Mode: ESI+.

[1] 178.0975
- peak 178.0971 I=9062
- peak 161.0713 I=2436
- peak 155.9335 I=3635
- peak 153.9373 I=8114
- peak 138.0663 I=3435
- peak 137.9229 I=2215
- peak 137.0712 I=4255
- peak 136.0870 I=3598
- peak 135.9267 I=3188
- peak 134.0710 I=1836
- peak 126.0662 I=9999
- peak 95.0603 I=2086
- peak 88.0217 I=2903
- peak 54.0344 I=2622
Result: Ion formula C9H12N3O+; adduct and structure open. Eluted at 380 s.

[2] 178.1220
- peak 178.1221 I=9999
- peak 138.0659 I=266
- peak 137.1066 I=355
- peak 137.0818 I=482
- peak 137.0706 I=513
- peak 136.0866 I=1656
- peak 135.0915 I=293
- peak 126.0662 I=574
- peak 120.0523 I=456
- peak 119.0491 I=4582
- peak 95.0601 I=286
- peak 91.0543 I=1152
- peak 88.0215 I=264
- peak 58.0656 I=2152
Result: Ion formula C11H16NO+; adduct and structure open. Eluted at 438 s.
Candidates for C11H16NO [M]+, with the chance of each: (2-formylphenyl)methyl-trimethylazanium, C[N+](C)(C)Cc1ccccc1C=O 8% | (3-formylphenyl)methyl-trimethylazanium, C[N+](C)(C)Cc1cccc(C=O)c1 5% | not listed 87%

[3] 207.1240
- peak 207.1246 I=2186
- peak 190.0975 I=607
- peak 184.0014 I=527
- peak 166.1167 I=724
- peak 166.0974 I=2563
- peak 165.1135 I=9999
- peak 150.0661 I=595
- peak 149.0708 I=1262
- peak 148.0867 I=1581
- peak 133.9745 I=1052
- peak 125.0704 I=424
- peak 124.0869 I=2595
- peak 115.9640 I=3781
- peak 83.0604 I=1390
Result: Ion formula C10H15N4O+; adduct and structure open. Eluted at 437 s.

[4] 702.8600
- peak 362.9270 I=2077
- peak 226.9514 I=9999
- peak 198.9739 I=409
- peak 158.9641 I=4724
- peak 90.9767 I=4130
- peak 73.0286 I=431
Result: No confident match or formula. Eluted at 462 s.

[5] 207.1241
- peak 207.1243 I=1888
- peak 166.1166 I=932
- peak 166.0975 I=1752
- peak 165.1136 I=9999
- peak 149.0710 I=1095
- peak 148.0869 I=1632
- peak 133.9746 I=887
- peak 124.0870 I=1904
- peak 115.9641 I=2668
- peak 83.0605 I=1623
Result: Ion formula C10H15N4O+; adduct and structure open. Eluted at 374 s.

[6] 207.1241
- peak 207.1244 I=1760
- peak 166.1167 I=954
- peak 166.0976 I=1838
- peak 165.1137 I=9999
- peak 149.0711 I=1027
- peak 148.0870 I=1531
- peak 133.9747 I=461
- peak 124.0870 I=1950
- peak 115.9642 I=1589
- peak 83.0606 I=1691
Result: Ion formula C10H15N4O+; adduct and structure open. Eluted at 364 s.

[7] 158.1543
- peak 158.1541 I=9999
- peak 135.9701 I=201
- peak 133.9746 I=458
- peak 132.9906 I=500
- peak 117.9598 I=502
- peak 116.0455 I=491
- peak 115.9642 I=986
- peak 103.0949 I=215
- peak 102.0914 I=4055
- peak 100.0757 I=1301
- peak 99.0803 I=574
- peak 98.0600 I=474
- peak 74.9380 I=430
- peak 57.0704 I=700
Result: Ion C9H20NO+, likely [M+H]+ of C9H19NO; structure open. Eluted at 382 s.

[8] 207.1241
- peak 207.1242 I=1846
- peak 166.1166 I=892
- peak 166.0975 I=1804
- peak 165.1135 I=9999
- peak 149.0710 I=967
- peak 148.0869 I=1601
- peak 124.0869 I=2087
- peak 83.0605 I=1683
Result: Ion C10H15N4O+, likely [M+H]+ of C10H14N4O; structure open. Eluted at 353 s.

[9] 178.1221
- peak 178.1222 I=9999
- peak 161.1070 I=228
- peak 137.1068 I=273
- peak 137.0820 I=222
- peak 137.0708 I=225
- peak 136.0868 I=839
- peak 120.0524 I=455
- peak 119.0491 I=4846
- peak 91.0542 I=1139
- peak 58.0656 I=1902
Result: Ion formula C11H16NO+; adduct and structure open. Eluted at 458 s.
Candidates for C11H16NO [M]+, with the chance of each: (2-formylphenyl)methyl-trimethylazanium, C[N+](C)(C)Cc1ccccc1C=O 8% | (3-formylphenyl)methyl-trimethylazanium, C[N+](C)(C)Cc1cccc(C=O)c1 5% | not listed 87%

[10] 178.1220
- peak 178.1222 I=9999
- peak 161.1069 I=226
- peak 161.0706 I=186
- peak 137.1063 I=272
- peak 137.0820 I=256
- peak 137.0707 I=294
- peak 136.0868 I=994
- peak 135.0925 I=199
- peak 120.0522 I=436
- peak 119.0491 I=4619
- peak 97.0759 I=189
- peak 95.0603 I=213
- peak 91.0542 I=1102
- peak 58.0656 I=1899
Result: Ion formula C11H16NO+; adduct and structure open. Eluted at 448 s.
Candidates for C11H16NO [M]+, with the chance of each: (2-formylphenyl)methyl-trimethylazanium, C[N+](C)(C)Cc1ccccc1C=O 8% | (3-formylphenyl)methyl-trimethylazanium, C[N+](C)(C)Cc1cccc(C=O)c1 5% | not listed 87%

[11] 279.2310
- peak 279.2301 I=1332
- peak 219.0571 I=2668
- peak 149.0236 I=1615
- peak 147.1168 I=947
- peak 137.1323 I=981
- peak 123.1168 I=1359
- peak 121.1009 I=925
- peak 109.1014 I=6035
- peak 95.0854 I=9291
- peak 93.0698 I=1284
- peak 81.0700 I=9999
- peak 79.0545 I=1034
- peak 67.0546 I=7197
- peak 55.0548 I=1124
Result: Ion formula C18H31O2+; adduct and structure open. Likely class: Fatty Acyls. Eluted at 347 s.

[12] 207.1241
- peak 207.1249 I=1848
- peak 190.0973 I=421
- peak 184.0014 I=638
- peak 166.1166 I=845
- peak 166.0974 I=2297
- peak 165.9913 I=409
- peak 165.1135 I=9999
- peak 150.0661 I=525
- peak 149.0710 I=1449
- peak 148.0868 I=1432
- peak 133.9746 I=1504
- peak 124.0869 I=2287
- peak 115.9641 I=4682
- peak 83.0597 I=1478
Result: Ion formula C10H15N4O+; adduct and structure open. Eluted at 427 s.

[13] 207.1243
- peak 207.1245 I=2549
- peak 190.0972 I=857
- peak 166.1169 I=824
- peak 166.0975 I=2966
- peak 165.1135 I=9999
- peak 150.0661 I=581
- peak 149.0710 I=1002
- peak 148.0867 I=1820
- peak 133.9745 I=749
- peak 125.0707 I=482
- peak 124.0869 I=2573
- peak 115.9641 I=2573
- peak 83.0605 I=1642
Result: Ion formula C10H15N4O+; adduct and structure open. Eluted at 447 s.

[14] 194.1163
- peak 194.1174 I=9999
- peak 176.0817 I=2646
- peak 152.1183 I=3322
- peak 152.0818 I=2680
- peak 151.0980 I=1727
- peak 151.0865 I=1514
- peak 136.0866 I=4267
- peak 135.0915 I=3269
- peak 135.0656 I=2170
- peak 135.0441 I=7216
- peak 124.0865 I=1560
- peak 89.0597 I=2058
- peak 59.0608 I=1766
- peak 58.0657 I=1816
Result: Ion formula C11H16NO2+; adduct and structure open. Eluted at 457 s.
Candidates, with the chance of each: (3-carboxyphenyl)methyl-trimethylazanium, C[N+](C)(C)Cc1cccc(C(=O)O)c1 as [M]+ 11% | 1,3-Benzodioxolylbutanamine, CCC(N)Cc1ccc2c(c1)OCO2 as [M+H]+ 5% | (4-carboxyphenyl)methyl-trimethylazanium, C[N+](C)(C)Cc1ccc(C(=O)O)cc1 as [M]+ 4% | not listed 80%

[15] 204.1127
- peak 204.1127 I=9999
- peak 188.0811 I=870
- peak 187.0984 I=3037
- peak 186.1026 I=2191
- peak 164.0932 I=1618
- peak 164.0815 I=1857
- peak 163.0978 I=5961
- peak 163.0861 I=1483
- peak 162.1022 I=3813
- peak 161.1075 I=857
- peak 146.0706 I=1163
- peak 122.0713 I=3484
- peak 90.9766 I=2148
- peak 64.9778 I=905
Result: Ion formula probably C11H14N3O+. Eluted at 454 s.

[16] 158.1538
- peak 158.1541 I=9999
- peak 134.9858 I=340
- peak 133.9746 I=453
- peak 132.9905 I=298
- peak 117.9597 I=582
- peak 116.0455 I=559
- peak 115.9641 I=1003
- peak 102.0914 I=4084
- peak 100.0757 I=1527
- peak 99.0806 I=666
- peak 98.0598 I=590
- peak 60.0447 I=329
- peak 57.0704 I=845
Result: Ion C9H20NO+, likely [M+H]+ of C9H19NO; structure open. Eluted at 420 s.

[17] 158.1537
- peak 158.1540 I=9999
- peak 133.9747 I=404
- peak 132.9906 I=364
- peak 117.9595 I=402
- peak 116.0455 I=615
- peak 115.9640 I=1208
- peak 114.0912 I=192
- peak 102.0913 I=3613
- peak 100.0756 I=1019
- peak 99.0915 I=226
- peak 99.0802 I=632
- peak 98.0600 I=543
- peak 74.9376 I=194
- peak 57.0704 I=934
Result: Ion C9H20NO+, likely [M+H]+ of C9H19NO; structure open. Eluted at 406 s.

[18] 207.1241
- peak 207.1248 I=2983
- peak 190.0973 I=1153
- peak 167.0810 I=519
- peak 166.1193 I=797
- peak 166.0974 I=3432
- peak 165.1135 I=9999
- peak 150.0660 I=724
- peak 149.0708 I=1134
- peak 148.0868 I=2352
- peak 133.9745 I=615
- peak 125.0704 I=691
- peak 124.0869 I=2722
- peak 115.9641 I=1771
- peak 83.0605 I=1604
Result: Ion formula C10H15N4O+; adduct and structure open. Eluted at 458 s.

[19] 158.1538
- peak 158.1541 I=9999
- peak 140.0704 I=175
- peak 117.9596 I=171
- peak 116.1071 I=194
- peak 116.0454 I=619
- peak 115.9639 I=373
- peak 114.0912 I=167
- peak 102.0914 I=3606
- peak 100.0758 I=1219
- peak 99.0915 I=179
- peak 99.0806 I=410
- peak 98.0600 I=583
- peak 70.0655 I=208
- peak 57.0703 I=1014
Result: Ion C9H20NO+, likely [M+H]+ of C9H19NO; structure open. Eluted at 360 s.

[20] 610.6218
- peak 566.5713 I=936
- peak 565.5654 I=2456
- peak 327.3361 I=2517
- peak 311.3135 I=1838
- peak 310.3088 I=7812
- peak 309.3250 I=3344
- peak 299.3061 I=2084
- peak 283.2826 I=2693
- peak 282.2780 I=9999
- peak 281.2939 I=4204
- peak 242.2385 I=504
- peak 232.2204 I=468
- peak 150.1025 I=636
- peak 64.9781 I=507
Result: Ion formula C38H80N3O2+; adduct and structure open. Another ion of the same compound would help confirm this. Eluted at 445 s.

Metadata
Species: Mus musculus
Instrument: Q Exactive
Preparation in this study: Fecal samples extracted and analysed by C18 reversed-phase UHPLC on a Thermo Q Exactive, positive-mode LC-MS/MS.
Material: feces
Medium: regular chow diet
Strain: C57BL/6N
Time: before sleep disruption
Latitude and longitude as deposited: 42.06 N, 87.67 W
Treatment: sleep disruption
Method: C18 RP UHPLC, Q Exactive, positive mode
Dataset: ONR MouseStudy
